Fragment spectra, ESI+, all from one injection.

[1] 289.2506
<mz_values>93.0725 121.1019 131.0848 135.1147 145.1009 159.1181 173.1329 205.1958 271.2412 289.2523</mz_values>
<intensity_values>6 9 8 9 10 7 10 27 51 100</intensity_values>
<annotation>"" "C9H13+" "C10H11+" "" "C11H13+" "" "C13H17+" "C15H25+ loss of C5H8O" "C20H31+ loss of H2O" "C20H33O+ precursor"</annotation>
Assignment: The ion is C20H33O+. Estimated probability 1.00. RT = 8.4 min

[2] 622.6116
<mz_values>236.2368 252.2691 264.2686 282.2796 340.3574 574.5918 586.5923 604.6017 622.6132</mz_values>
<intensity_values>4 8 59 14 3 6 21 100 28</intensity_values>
<annotation>"" "C17H34N+" "C18H34N+" "C18H36NO+" "" "C39H76NO+ loss of CH4O2" "C40H76NO+ loss of 2 H2O" "C40H78NO2+ loss of H2O" "C40H80NO3+ precursor"</annotation>
Assignment: [M+H]+ of Cer 18:1;O2/22:0, C40H79NO3 (rule-based lipid annotation). Double-bond positions are not determined. RT = 8.4 min

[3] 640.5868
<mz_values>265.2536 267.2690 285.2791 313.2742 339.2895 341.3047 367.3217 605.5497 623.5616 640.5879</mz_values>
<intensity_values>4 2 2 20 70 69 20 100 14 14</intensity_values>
<annotation>"C18H33O+" "" "" "C19H37O3+" "C21H39O3+" "C21H41O3+" "C23H43O3+" "C39H73O4+ loss of H2O + NH3" "C39H75O5+ loss of NH3" "C39H78NO5+ precursor"</annotation>
Assignment: DG 18:0_18:1, C39H74O5, [M+NH4]+; diacylglycerol by its class-specific fragments. RT = 8.4 min

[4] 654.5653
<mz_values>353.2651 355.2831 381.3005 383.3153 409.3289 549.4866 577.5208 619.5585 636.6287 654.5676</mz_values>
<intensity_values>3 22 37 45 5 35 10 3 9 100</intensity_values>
<annotation>"" "C21H39O4+" "C23H41O4+" "C23H43O4+" "C25H45O4+" "C35H65O4+" "C37H69O4+ loss of C2H7NO2" "" "" "C39H76NO6+ precursor"</annotation>
Assignment: C39H76NO6+; most likely C39H72O6 as [M+NH4]+. No structure assigned. Class: Glycerolipids. Estimated probability 0.97. RT = 8.4 min

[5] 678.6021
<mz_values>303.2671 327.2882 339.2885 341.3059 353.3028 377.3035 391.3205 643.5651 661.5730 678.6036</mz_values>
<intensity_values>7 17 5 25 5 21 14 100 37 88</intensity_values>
<annotation>"C21H35O+" "C20H39O3+" "C21H39O3+" "C21H41O3+" "C22H41O3+" "C24H41O3+" "C25H43O3+" "C42H75O4+ loss of H2O + NH3" "C42H77O5+ loss of NH3" "C42H80NO5+ precursor"</annotation>
Assignment: Fragments are those of a diacylglycerol. Mass fits DG 39:3, C42H76O5, as [M+NH4]+. Only the total of carbons and double bonds is known. RT = 8.5 min

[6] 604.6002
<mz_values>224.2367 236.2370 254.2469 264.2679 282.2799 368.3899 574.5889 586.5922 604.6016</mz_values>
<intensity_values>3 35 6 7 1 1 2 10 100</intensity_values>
<annotation>"C15H30N+" "C16H30N+" "C16H32NO+" "C18H34N+" "" "" "C39H76NO+ loss of CH2O" "C40H76NO+ loss of H2O" "C40H78NO2+ precursor"</annotation>
Assignment: The ion is C40H78NO2+. Class: Sphingolipids. Estimated probability 0.99. RT = 8.5 min

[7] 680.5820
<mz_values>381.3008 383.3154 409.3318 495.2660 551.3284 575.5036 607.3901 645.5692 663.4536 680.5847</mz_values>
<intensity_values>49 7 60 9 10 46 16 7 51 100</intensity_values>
<annotation>"C23H41O4+" "C23H43O4+" "C25H45O4+" "" "" "C37H67O4+" "" "C41H75NO4+•" "" "C41H78NO6+ precursor"</annotation>
Assignment: C41H78NO6+; most likely C41H74O6 as [M+NH4]+. No structure assigned. Class: Glycerolipids. Estimated probability 0.92. RT = 8.5 min

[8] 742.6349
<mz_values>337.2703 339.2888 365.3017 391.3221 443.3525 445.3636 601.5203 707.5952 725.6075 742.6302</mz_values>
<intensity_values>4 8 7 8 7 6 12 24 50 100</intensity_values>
<annotation>"" "C21H39O3+" "" "C25H43O3+" "C29H47O3+" "" "C39H69O4+" "C47H79O4+ loss of H2O + NH3" "C47H81O5+ loss of NH3" "C47H84NO5+ precursor"</annotation>
Assignment: Ion formula probably C47H84NO5+. RT = 8.6 min

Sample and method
Organism: Homo sapiens
Sample: genotype: vector control; treatment: BSA-oleate; strain: HuH-7_Lok; material: HuH-7_Lok liver cell line cells; medium: delipidated serum DMEM; dose: 200 µM oleate for 24 h
Title: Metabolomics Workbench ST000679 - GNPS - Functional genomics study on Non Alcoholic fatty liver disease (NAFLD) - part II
